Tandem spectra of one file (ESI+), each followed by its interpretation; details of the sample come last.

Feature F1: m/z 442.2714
* 70.065/42 (C4H8N+)
* 72.081/74 (C4H10N+)
* 84.081/18 (C5H10N+)
* 86.097/17 (C5H12N+)
* 100.076/6 (C5H10NO+)
* 107.049/75 (C7H7O+)
* 116.071/5 (C5H10NO2+)
* 120.081/11 (C8H10N+)
* 136.076/7 (C8H10NO+)
* 149.060/15 (C9H9O2+)
* 205.134/19 (C12H17N2O+)
* 206.118/100 (C12H16NO2+)
* 220.134/8 (C13H18NO2+)
* 229.155/12 (C11H21N2O3+)
* 276.208/5 (C16H26N3O+)
* 277.191/7 (C16H25N2O2+)
* 425.244/6 (C25H33N2O4+)
* 442.271/93 (precursor)
Ion C25H36N3O4+, likely [M+H]+ of C25H35N3O4; structure open. Likely class: Phenols. Confidence 0.95. RT 256 s.
Candidates for C25H35N3O4 [M+H]+, with the chance of each: NCCCCN(CCCNC(=O)CCc1ccc(O)cc1)C(=O)CCc1ccc(O)cc1 (in silico), p=17% | O=C(CCc1ccc(O)cc1)NCCCCNCCCNC(=O)CCc1ccc(O)cc1 (in silico), p=3% | none of these, p=80%

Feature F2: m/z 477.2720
* 56.050/5 (C3H6N+)
* 70.065/22 (C4H8N+)
* 74.060/17 (C3H8NO+)
* 86.096/33 (C5H12N+)
* 101.071/20 (C4H9N2O+)
* 116.071/72 (C5H10NO2+)
* 120.081/100 (C8H10N+)
* 142.123/11 (C8H16NO+)
* 143.118/5 (C7H15N2O+)
* 187.144/82 (C9H19N2O2+)
* 215.139/53 (C10H19N2O3+)
* 263.139/69 (C14H19N2O3+)
* 317.187/5 (C18H25N2O3+)
* 362.208/14 (C19H28N3O4+)
Ion C24H37N4O6+, likely [M+H]+ of C24H36N4O6; structure open. Likely class: Polypeptides. Confidence 1.00. RT 256 s.
Candidates for C24H36N4O6 [M+H]+, with the chance of each: CCC(C)C(NC(=O)C(N)C(C)O)C(=O)NC(Cc1ccccc1)C(=O)N1CCCC1C(=O)O (in silico), p=19% | CC(C)CC(NC(=O)C(N)C(C)O)C(=O)NC(Cc1ccccc1)C(=O)N1CCCC1C(=O)O (in silico), p=3% | none of these, p=78%

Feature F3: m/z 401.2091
* 55.055/6 (C4H7+)
* 69.070/5 (C5H9+)
* 70.065/11 (C4H8N+)
* 72.081/100 (C4H10N+)
* 84.081/13 (C5H10N+)
* 86.096/60 (C5H12N+)
* 107.049/50 (C7H7O+)
* 121.065/4 (C8H9O+)
* 123.044/46 (C7H7O2+)
* 143.118/6 (C7H15N2O+)
* 149.060/9 (C9H9O2+)
* 165.055/16 (C9H9O3+)
* 220.133/44 (C13H18NO2+)
* 236.128/42 (C13H18NO3+)
* 237.160/26 (C13H21N2O2+)
* 253.155/28 (C13H21N2O3+)
* 270.181/5
* 401.207/53 (precursor)
Ion C22H29N2O5+, likely [M+H]+ of C22H28N2O5; structure open. Likely class: Phenols. Confidence 0.97. RT 257 s.
Candidates for C22H28N2O5 [M+H]+, with the chance of each: O=C(CCc1ccc(O)cc1)NCCCCNC(=O)CCc1ccc(O)c(O)c1 (in silico), p=21% | none of these, p=79%

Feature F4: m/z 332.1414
* 70.065/4 (C4H8N+)
* 176.075/2
* 189.047/5 (C10H6FN2O+)
* 191.062/4 (C10H8FN2O+)
* 203.062/11 (C11H8FN2O+)
* 204.070/11 (C11H9FN2O+•)
* 205.077/13 (C11H10FN2O+)
* 231.057/12 (C12H8FN2O2+)
* 231.093/8
* 245.109/39
* 268.145/7
* 288.151/50 (C16H19FN3O+)
* 314.129/4 (C17H17FN3O2+)
* 332.141/100 (precursor)
Ion C17H19FN3O3+, likely [M+H]+ of C17H18FN3O3; structure open. Confidence 0.97. RT 258 s.

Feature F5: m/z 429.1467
* 71.049/15 (C4H7O+)
* 72.044/9 (C3H6NO+)
* 85.065/5 (C5H9O+)
* 86.096/8 (C5H12N+)
* 88.022/14 (C3H6NS+)
* 99.055/17 (C4H7N2O+)
* 113.060/6 (C6H9O2+)
* 114.037/8 (C5H8NS+)
* 124.076/6 (C7H10NO+)
* 132.048/14 (C5H10NOS+)
* 142.086/20 (C7H12NO2+)
* 159.059/24 (C6H11N2OS+)
* 175.054/5
* 184.097/10 (C9H14NO3+)
* 261.127/23 (C11H21N2O3S+)
* 331.169/100 (C15H27N2O4S+)
* 359.104/9 (C11H24N2O7PS+)
* 429.145/5 (precursor)
Ion C15H30N2O8PS+, likely [M+H]+ of C15H29N2O8PS; structure open. Likely class: Carboxylic acids and derivatives. Confidence 0.97. RT 258 s.
Candidates for C15H29N2O8PS [M+H]+, with the chance of each: butanoyl-4'-phosphopantetheine, CCCC(=O)SCCNC(=O)CCNC(=O)C(O)C(C)(C)COP(=O)(O)O, p=48% | none of these, p=52%

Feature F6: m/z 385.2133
* 72.081/67 (C4H10N+)
* 84.081/18 (C5H10N+)
* 107.049/100 (C7H7O+)
* 121.065/4 (C8H9O+)
* 149.060/15 (C9H9O2+)
* 219.149/5 (C13H19N2O+)
* 220.133/82 (C13H18NO2+)
* 237.160/56 (C13H21N2O2+)
* 289.191/8 (C17H25N2O2+)
* 307.202/4
* 353.207/11
* 385.212/40 (precursor)
Ion formula C22H29N2O4+; adduct and structure open. Confidence 0.92. RT 259 s.

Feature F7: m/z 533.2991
* 68.050/9 (C4H6N+)
* 70.065/45 (C4H8N+)
* 84.081/17 (C5H10N+)
* 86.097/55 (C5H12N+)
* 110.072/6 (C5H8N3+)
* 112.076/80 (C6H10NO+)
* 116.071/82 (C5H10NO2+)
* 120.081/81 (C8H10N+)
* 130.086/100 (C6H12NO2+)
* 176.107/16 (C11H14NO+)
* 225.160/43 (C12H21N2O2+)
* 243.170/36 (C12H23N2O3+)
* 253.155/36 (C13H21N2O3+)
* 263.139/86 (C14H19N2O3+)
* 271.165/28 (C13H23N2O4+)
* 400.223/16 (C22H30N3O4+)
* 418.233/12 (C22H32N3O5+)
* 533.301/6 (precursor)
Ion C27H41N4O7+, likely [M+H]+ of C27H40N4O7; structure open. Confidence 0.96. RT 259 s.

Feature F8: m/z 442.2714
* 70.065/18 (C4H8N+)
* 72.081/71 (C4H10N+)
* 84.081/15 (C5H10N+)
* 86.096/12 (C5H12N+)
* 100.076/6 (C5H10NO+)
* 107.049/70 (C7H7O+)
* 112.112/5 (C7H14N+)
* 116.071/4 (C5H10NO2+)
* 120.081/6 (C8H10N+)
* 149.060/10 (C9H9O2+)
* 205.134/17 (C12H17N2O+)
* 206.118/94 (C12H16NO2+)
* 220.133/8 (C13H18NO2+)
* 229.155/7 (C11H21N2O3+)
* 276.207/6 (C16H26N3O+)
* 277.190/6 (C16H25N2O2+)
* 425.244/8 (C25H33N2O4+)
* 442.271/100 (precursor)
Ion C25H36N3O4+, likely [M+H]+ of C25H35N3O4; structure open. Likely class: Phenols. Confidence 0.97. RT 260 s.
Candidates for C25H35N3O4 [M+H]+, with the chance of each: NCCCCN(CCCNC(=O)CCc1ccc(O)cc1)C(=O)CCc1ccc(O)cc1 (in silico), p=17% | O=C(CCc1ccc(O)cc1)NCCCCNCCCNC(=O)CCc1ccc(O)cc1 (in silico), p=3% | none of these, p=80%

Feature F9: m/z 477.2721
* 56.050/6 (C3H6N+)
* 70.029/15 (C3H4NO+)
* 70.065/28 (C4H8N+)
* 74.060/18 (C3H8NO+)
* 84.044/6 (C4H6NO+)
* 84.081/9 (C5H10N+)
* 86.096/41 (C5H12N+)
* 101.071/17 (C4H9N2O+)
* 116.071/71 (C5H10NO2+)
* 120.081/100 (C8H10N+)
* 141.102/13 (C7H13N2O+)
* 142.123/11 (C8H16NO+)
* 187.144/77 (C9H19N2O2+)
* 215.139/46 (C10H19N2O3+)
* 263.139/69 (C14H19N2O3+)
* 284.124/10 (C12H18N3O5+)
* 362.208/16 (C19H28N3O4+)
* 431.191/8
Ion C24H37N4O6+, likely [M+H]+ of C24H36N4O6; structure open. Confidence 0.99. RT 260 s.
Candidates for C24H36N4O6 [M+H]+, with the chance of each: CCC(C)C(NC(=O)C(N)C(C)O)C(=O)NC(Cc1ccccc1)C(=O)N1CCCC1C(=O)O (in silico), p=19% | CC(C)CC(NC(=O)C(N)C(C)O)C(=O)NC(Cc1ccccc1)C(=O)N1CCCC1C(=O)O (in silico), p=3% | none of these, p=78%

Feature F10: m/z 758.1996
* 70.065/30 (C4H8N+)
* 71.049/15 (C4H7O+)
* 72.044/9 (C3H6NO+)
* 72.081/8 (C4H10N+)
* 84.081/15 (C5H10N+)
* 86.096/26 (C5H12N+)
* 88.022/9 (C3H6NS+)
* 99.055/20 (C4H7N2O+)
* 114.037/8 (C5H8NS+)
* 120.081/7 (C8H10N+)
* 132.048/9 (C5H10NOS+)
* 136.062/50 (C5H6N5+)
* 142.086/16 (C7H12NO2+)
* 159.059/31 (C6H11N2OS+)
* 229.101/14
* 261.126/13
* 331.169/100
* 348.070/30
Ion formula C25H42N7O14P2S+; adduct and structure open. Likely class: Fatty Acyls. Confidence 0.95. RT 261 s.

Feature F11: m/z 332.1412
* 70.065/4 (C4H8N+)
* 84.081/2 (C5H10N+)
* 120.081/2 (C8H10N+)
* 146.060/2 (C9H8NO+)
* 167.034/3
* 189.046/3 (C10H6FN2O+)
* 191.062/4 (C10H8FN2O+)
* 203.061/15
* 204.069/12
* 205.077/13 (C11H10FN2O+)
* 217.076/2 (C15H9N2+)
* 231.057/12 (C12H8FN2O2+)
* 231.093/11
* 245.108/45
* 268.145/8
* 288.151/50 (C16H19FN3O+)
* 314.130/3 (C17H17FN3O2+)
* 332.140/100 (precursor)
Ion C17H19FN3O3+, likely [M+H]+ of C17H18FN3O3; structure open. Likely class: Quinolines and derivatives. Confidence 0.97. RT 262 s.

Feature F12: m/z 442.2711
* 70.065/7 (C4H8N+)
* 72.081/72 (C4H10N+)
* 84.081/8 (C5H10N+)
* 86.096/4 (C5H12N+)
* 100.076/4 (C5H10NO+)
* 107.049/74 (C7H7O+)
* 112.112/5 (C7H14N+)
* 149.060/13 (C9H9O2+)
* 205.134/21 (C12H17N2O+)
* 206.118/95 (C12H16NO2+)
* 220.134/7 (C13H18NO2+)
* 276.207/6 (C16H26N3O+)
* 277.191/5 (C16H25N2O2+)
* 294.217/4 (C16H28N3O2+)
* 425.244/6 (C25H33N2O4+)
* 442.270/100 (precursor)
Ion C25H36N3O4+, likely [M+H]+ of C25H35N3O4; structure open. Likely class: Phenols. Confidence 0.98. RT 263 s.
Candidates for C25H35N3O4 [M+H]+, with the chance of each: NCCCCN(CCCNC(=O)CCc1ccc(O)cc1)C(=O)CCc1ccc(O)cc1 (in silico), p=17% | O=C(CCc1ccc(O)cc1)NCCCCNCCCNC(=O)CCc1ccc(O)cc1 (in silico), p=3% | none of these, p=80%

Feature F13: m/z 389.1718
* 68.050/13 (C4H6N+)
* 70.065/23 (C4H8N+)
* 84.081/39 (C5H10N+)
* 86.096/31 (C5H12N+)
* 120.081/19 (C8H10N+)
* 122.096/21 (C8H12N+)
* 134.097/48 (C9H12N+)
* 150.092/34 (C9H12NO+)
* 178.086/100 (C10H12NO2+)
* 196.097/15 (C10H14NO3+)
* 206.082/80 (C11H12NO3+)
* 224.092/57 (C11H14NO4+)
* 268.074/15 (C16H12O4+•)
* 283.097/45 (C17H15O4+)
* 325.108/18 (C19H17O5+)
* 343.122/15
* 371.115/13
* 371.160/80 (C20H23N2O5+)
Ion formula C20H25N2O6+; adduct and structure open. Confidence 0.91. RT 265 s.

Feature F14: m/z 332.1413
* 70.065/5 (C4H8N+)
* 81.070/4 (C6H9+)
* 84.081/11 (C5H10N+)
* 86.096/5 (C5H12N+)
* 93.070/4 (C7H9+)
* 167.034/8
* 189.046/5 (C10H6FN2O+)
* 191.062/4 (C10H8FN2O+)
* 203.062/10 (C11H8FN2O+)
* 204.069/13 (C11H9FN2O+•)
* 205.077/11
* 231.057/14 (C12H8FN2O2+)
* 231.092/9
* 245.109/41
* 259.190/4
* 268.144/9 (C16H18N3O+)
* 288.151/50 (C16H19FN3O+)
* 332.140/100 (precursor)
Ion C17H19FN3O3+, likely [M+H]+ of C17H18FN3O3; structure open. Likely class: Quinolines and derivatives. Confidence 0.97. RT 266 s.

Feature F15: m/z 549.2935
* 70.065/17 (C4H8N+)
* 72.081/5 (C4H10N+)
* 82.065/7 (C5H8N+)
* 86.097/30 (C5H12N+)
* 100.076/100 (C5H10NO+)
* 116.071/50 (C5H10NO2+)
* 120.081/50 (C8H10N+)
* 146.081/94 (C6H12NO3+)
* 259.165/38 (C12H23N2O4+)
* 263.139/58 (C14H19N2O3+)
* 287.160/47 (C13H23N2O5+)
* 434.228/13 (C22H32N3O6+)
Ion C27H41N4O8+, likely [M+H]+ of C27H40N4O8; structure open. Likely class: Carboxylic acids and derivatives. Confidence 0.98. RT 267 s.

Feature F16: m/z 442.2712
* 70.065/4 (C4H8N+)
* 72.081/70 (C4H10N+)
* 84.081/7 (C5H10N+)
* 100.076/5 (C5H10NO+)
* 107.049/69 (C7H7O+)
* 112.112/5 (C7H14N+)
* 149.060/11 (C9H9O2+)
* 205.134/18 (C12H17N2O+)
* 206.118/94 (C12H16NO2+)
* 220.134/6 (C13H18NO2+)
* 276.207/6 (C16H26N3O+)
* 277.192/8 (C16H25N2O2+)
* 425.244/6 (C25H33N2O4+)
* 442.270/100 (precursor)
Ion C25H36N3O4+, likely [M+H]+ of C25H35N3O4; structure open. Confidence 0.98. RT 267 s.
Candidates for C25H35N3O4 [M+H]+, with the chance of each: NCCCCN(CCCNC(=O)CCc1ccc(O)cc1)C(=O)CCc1ccc(O)cc1 (in silico), p=17% | O=C(CCc1ccc(O)cc1)NCCCCNCCCNC(=O)CCc1ccc(O)cc1 (in silico), p=3% | none of these, p=80%

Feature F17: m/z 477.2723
* 56.050/6 (C3H6N+)
* 70.065/24 (C4H8N+)
* 72.081/20 (C4H10N+)
* 74.060/15 (C3H8NO+)
* 84.045/7 (C4H6NO+)
* 84.081/11 (C5H10N+)
* 86.096/55 (C5H12N+)
* 101.071/17 (C4H9N2O+)
* 116.071/62 (C5H10NO2+)
* 120.081/100 (C8H10N+)
* 142.123/10 (C8H16NO+)
* 187.144/65 (C9H19N2O2+)
* 213.160/8 (C11H21N2O2+)
* 215.139/46 (C10H19N2O3+)
* 263.139/66 (C14H19N2O3+)
* 265.154/6 (C14H21N2O3+)
* 317.185/5 (C18H25N2O3+)
* 362.207/15 (C19H28N3O4+)
Ion C24H37N4O6+, likely [M+H]+ of C24H36N4O6; structure open. Likely class: Polypeptides. Confidence 0.99. RT 267 s.
Candidates for C24H36N4O6 [M+H]+, with the chance of each: CCC(C)C(NC(=O)C(N)C(C)O)C(=O)NC(Cc1ccccc1)C(=O)N1CCCC1C(=O)O (in silico), p=19% | CC(C)CC(NC(=O)C(N)C(C)O)C(=O)NC(Cc1ccccc1)C(=O)N1CCCC1C(=O)O (in silico), p=3% | none of these, p=78%

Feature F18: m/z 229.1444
* 67.054/18 (C5H7+)
* 69.070/11 (C5H9+)
* 70.065/30
* 79.054/12 (C6H7+)
* 81.070/52 (C6H9+)
* 91.054/26 (C7H7+)
* 93.070/10 (C7H9+)
* 95.086/10 (C7H11+)
* 97.065/13 (C6H9O+)
* 105.070/31 (C8H9+)
* 119.086/30 (C9H11+)
* 121.101/16 (C9H13+)
* 123.117/24 (C9H15+)
* 147.117/92 (C11H15+)
* 157.101/19 (C12H13+)
* 165.128/36 (C11H17O+)
* 175.112/22 (C12H15O+)
* 229.143/100 (precursor)
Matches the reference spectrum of FA 12:2;O2: C12H20O4, ion [M+H]+. Only the carbons, unsaturation and extra oxygens of the chain are known. RT 269 s.

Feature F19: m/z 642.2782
* 56.050/4 (C3H6N+)
* 70.065/8 (C4H8N+)
* 72.081/5 (C4H10N+)
* 74.060/26 (C3H8NO+)
* 86.097/7 (C5H12N+)
* 91.054/8 (C7H7+)
* 119.049/9 (C8H7O+)
* 136.076/100 (C8H10NO+)
* 146.060/9 (C9H8NO+)
* 159.092/8 (C10H11N2+)
* 188.071/21 (C11H10NO2+)
* 205.097/9 (C11H13N2O2+)
* 306.145/19 (C15H20N3O4+)
* 319.130/5 (C16H19N2O5+)
* 337.139/10 (C16H21N2O6+)
* 420.178/7 (C20H26N3O7+)
* 606.255/9 (C31H36N5O8+)
Ion C31H40N5O10+, likely [M+H]+ of C31H39N5O10; structure open. Likely class: Carboxylic acids and derivatives. Confidence 0.99. RT 269 s.
Candidates for C31H39N5O10 [M+H]+, with the chance of each: CC(O)C(=O)NC(C(=O)NC(Cc1ccc(O)cc1)C(=O)NC(C(=O)NC(Cc1c[nH]c2ccccc12)C(=O)O)C(C)O)C(C)O (in silico), p=21% | none of these, p=79%

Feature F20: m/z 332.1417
* 67.054/4 (C5H7+)
* 70.065/4 (C4H8N+)
* 81.070/5 (C6H9+)
* 84.081/10 (C5H10N+)
* 86.097/7 (C5H12N+)
* 91.054/4 (C7H7+)
* 199.086/4 (C12H11N2O+)
* 203.062/11 (C11H8FN2O+)
* 204.069/9
* 205.077/9 (C11H10FN2O+)
* 227.119/16
* 231.057/15 (C12H8FN2O2+)
* 231.092/9
* 245.109/44
* 259.190/4
* 268.145/8
* 288.151/52 (C16H19FN3O+)
* 332.139/100 (precursor)
Ion C17H19FN3O3+, likely [M+H]+ of C17H18FN3O3; structure open. Likely class: Quinolines and derivatives. Confidence 0.96. RT 269 s.

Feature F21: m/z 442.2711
* 70.065/7 (C4H8N+)
* 72.081/73 (C4H10N+)
* 84.081/10 (C5H10N+)
* 86.096/5 (C5H12N+)
* 100.076/6 (C5H10NO+)
* 107.049/78 (C7H7O+)
* 112.112/6 (C7H14N+)
* 149.060/14 (C9H9O2+)
* 205.134/21 (C12H17N2O+)
* 206.118/100 (C12H16NO2+)
* 220.133/5 (C13H18NO2+)
* 276.207/5 (C16H26N3O+)
* 277.191/5 (C16H25N2O2+)
* 294.217/4 (C16H28N3O2+)
* 425.244/6 (C25H33N2O4+)
* 442.270/98 (precursor)
Ion C25H36N3O4+, likely [M+H]+ of C25H35N3O4; structure open. Likely class: Phenols. Confidence 0.98. RT 271 s.
Candidates for C25H35N3O4 [M+H]+, with the chance of each: NCCCCN(CCCNC(=O)CCc1ccc(O)cc1)C(=O)CCc1ccc(O)cc1 (in silico), p=17% | O=C(CCc1ccc(O)cc1)NCCCCNCCCNC(=O)CCc1ccc(O)cc1 (in silico), p=3% | none of these, p=80%

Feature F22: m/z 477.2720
* 55.054/9 (C4H7+)
* 70.065/21 (C4H8N+)
* 72.081/100 (C4H10N+)
* 74.060/12 (C3H8NO+)
* 84.081/12 (C5H10N+)
* 86.096/84 (C5H12N+)
* 101.071/13 (C4H9N2O+)
* 116.071/48 (C5H10NO2+)
* 120.081/78 (C8H10N+)
* 166.086/7 (C9H12NO2+)
* 185.165/26 (C10H21N2O+)
* 187.144/54 (C9H19N2O2+)
* 213.160/37 (C11H21N2O2+)
* 215.139/34 (C10H19N2O3+)
* 263.139/46 (C14H19N2O3+)
* 265.155/22 (C14H21N2O3+)
* 312.229/8 (C16H30N3O3+)
* 362.206/9
Ion C24H37N4O6+, likely [M+H]+ of C24H36N4O6; structure open. Likely class: Polypeptides. Confidence 0.95. RT 271 s.
Candidates for C24H36N4O6 [M+H]+, with the chance of each: CCC(C)C(NC(=O)C(N)C(C)O)C(=O)NC(Cc1ccccc1)C(=O)N1CCCC1C(=O)O (in silico), p=19% | CC(C)CC(NC(=O)C(N)C(C)O)C(=O)NC(Cc1ccccc1)C(=O)N1CCCC1C(=O)O (in silico), p=3% | none of these, p=78%

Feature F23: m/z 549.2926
* 69.070/5 (C5H9+)
* 70.065/33 (C4H8N+)
* 72.081/8 (C4H10N+)
* 82.065/7 (C5H8N+)
* 84.081/19 (C5H10N+)
* 86.097/41 (C5H12N+)
* 100.076/91 (C5H10NO+)
* 110.071/8 (C5H8N3+)
* 116.071/64 (C5H10NO2+)
* 120.081/56 (C8H10N+)
* 146.081/100 (C6H12NO3+)
* 213.161/5 (C11H21N2O2+)
* 259.166/36 (C12H23N2O4+)
* 263.139/62 (C14H19N2O3+)
* 287.160/42 (C13H23N2O5+)
* 434.227/10 (C22H32N3O6+)
* 478.260/6
Ion C27H41N4O8+, likely [M+H]+ of C27H40N4O8; structure open. Likely class: Carboxylic acids and derivatives. Confidence 0.98. RT 272 s.

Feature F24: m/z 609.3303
* 70.065/26 (C4H8N+)
* 84.081/12 (C5H10N+)
* 86.097/18 (C5H12N+)
* 120.081/12 (C8H10N+)
* 211.123/12 (C14H15N2+)
* 271.143/12 (C13H21NO5+•)
* 285.160/15 (C17H21N2O2+)
* 299.140/25 (C17H19N2O3+)
* 301.155/12 (C17H21N2O3+)
* 343.165/21 (C19H23N2O4+)
* 344.174/26 (C19H24N2O4+•)
* 348.206/14 (C22H26N3O+)
* 438.203/11 (C24H28N3O5+)
* 466.234/100 (C26H32N3O5+)
* 467.241/18
* 468.250/15 (C26H34N3O5+)
* 591.318/89 (C33H43N4O6+)
* 609.329/17 (precursor)
Ion C33H45N4O7+, likely [M+H]+ of C33H44N4O7; structure open. Likely class: Tetrapyrroles and derivatives. Confidence 0.95. RT 272 s.

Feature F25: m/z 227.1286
* 55.018/33 (C3H3O+)
* 67.054/13 (C5H7+)
* 69.070/19 (C5H9+)
* 79.054/13 (C6H7+)
* 81.070/12 (C6H9+)
* 85.065/20 (C5H9O+)
* 93.070/18 (C7H9+)
* 95.086/27 (C7H11+)
* 97.065/18 (C6H9O+)
* 105.070/18 (C8H9+)
* 107.086/47 (C8H11+)
* 121.101/16 (C9H13+)
* 123.080/13 (C8H11O+)
* 145.101/12 (C11H13+)
* 151.075/12 (C9H11O2+)
* 163.112/30 (C11H15O+)
* 169.086/100 (C9H13O3+)
* 181.122/14 (C11H17O2+)
Ion C12H19O4+, likely [M+H]+ of C12H18O4; structure open. Confidence 0.91. RT 272 s.

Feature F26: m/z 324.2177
* 79.054/12 (C6H7+)
* 81.070/13 (C6H9+)
* 86.097/100 (C5H12N+)
* 91.054/37 (C7H7+)
* 93.070/16 (C7H9+)
* 105.070/49 (C8H9+)
* 119.086/15 (C9H11+)
* 131.086/25 (C10H11+)
* 132.102/47 (C6H14NO2+)
* 133.101/65 (C10H13+)
* 147.117/30 (C11H15+)
* 151.112/23 (C10H15O+)
* 175.112/20 (C12H15O+)
* 193.123/22 (C12H17O2+)
* 260.201/12 (C17H26NO+)
* 278.212/14 (C17H28NO2+)
* 306.207/10 (C18H28NO3+)
* 324.221/15 (precursor)
C18H29NO4, seen as [M+H]+. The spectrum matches JA-L-Ile, C(C)C(C)C(NC(=O)CC1CCC(=O)C1CC=CCC)C(=O)O (MSI level 2). Stereochemistry is not determined. RT 273 s.

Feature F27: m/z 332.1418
* 67.054/4 (C5H7+)
* 70.065/7 (C4H8N+)
* 81.070/7 (C6H9+)
* 84.081/10 (C5H10N+)
* 86.097/10 (C5H12N+)
* 93.070/5 (C7H9+)
* 119.085/5 (C9H11+)
* 203.061/14
* 203.128/4
* 204.069/10 (C11H9FN2O+•)
* 205.078/11 (C11H10FN2O+)
* 227.119/9
* 231.057/12 (C12H8FN2O2+)
* 231.092/9
* 245.109/41
* 268.143/5 (C16H18N3O+)
* 288.151/50 (C16H19FN3O+)
* 332.140/100 (precursor)
Ion C17H19FN3O3+, likely [M+H]+ of C17H18FN3O3; structure open. Likely class: Quinolines and derivatives. Confidence 0.97. RT 273 s.

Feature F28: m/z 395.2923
* 67.054/37 (C5H7+)
* 69.070/20 (C5H9+)
* 70.065/17 (C4H8N+)
* 72.081/67 (C4H10N+)
* 79.054/25 (C6H7+)
* 81.070/31 (C6H9+)
* 84.081/100 (C5H10N+)
* 91.054/15 (C7H7+)
* 93.070/30 (C7H9+)
* 95.049/14 (C6H7O+)
* 95.086/48 (C7H11+)
* 105.070/15 (C8H9+)
* 107.086/18 (C8H11+)
* 130.086/20 (C6H12NO2+)
* 332.221/17
* 359.268/23 (C22H35N2O2+)
* 377.282/76 (C22H37N2O3+)
* 395.292/54 (precursor)
Level 4: C22H38N2O4 | [M+H]+. RT 274 s.

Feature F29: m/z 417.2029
* 55.055/6 (C4H7+)
* 67.054/5 (C5H7+)
* 70.065/10 (C4H8N+)
* 72.081/100 (C4H10N+)
* 79.054/5 (C6H7+)
* 84.081/13 (C5H10N+)
* 86.096/18 (C5H12N+)
* 123.044/92 (C7H7O2+)
* 137.060/5 (C8H9O2+)
* 165.055/35 (C9H9O3+)
* 235.143/5 (C13H19N2O2+)
* 236.128/92 (C13H18NO3+)
* 253.154/62 (C13H21N2O3+)
* 417.200/60 (precursor)
Ion C22H29N2O6+, likely [M+H]+ of C22H28N2O6; structure open. Confidence 0.99. RT 274 s.
Candidates for C22H28N2O6 [M+H]+, with the chance of each: O=C(CCc1ccc(O)c(O)c1)NCCCCNC(=O)CCc1ccc(O)c(O)c1 (in silico), p=20% | O=C(CCc1ccc(O)cc1O)NCCCCNC(=O)CCc1ccc(O)cc1O, p=4% | none of these, p=76%

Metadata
Organism or sample type: Mus musculus
Instrument: Q Exactive
Study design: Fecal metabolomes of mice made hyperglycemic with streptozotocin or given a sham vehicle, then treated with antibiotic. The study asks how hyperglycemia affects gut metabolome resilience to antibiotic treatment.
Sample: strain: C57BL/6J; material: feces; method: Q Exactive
Dataset: Hyperglycemic Gut Antibiotic Resilience
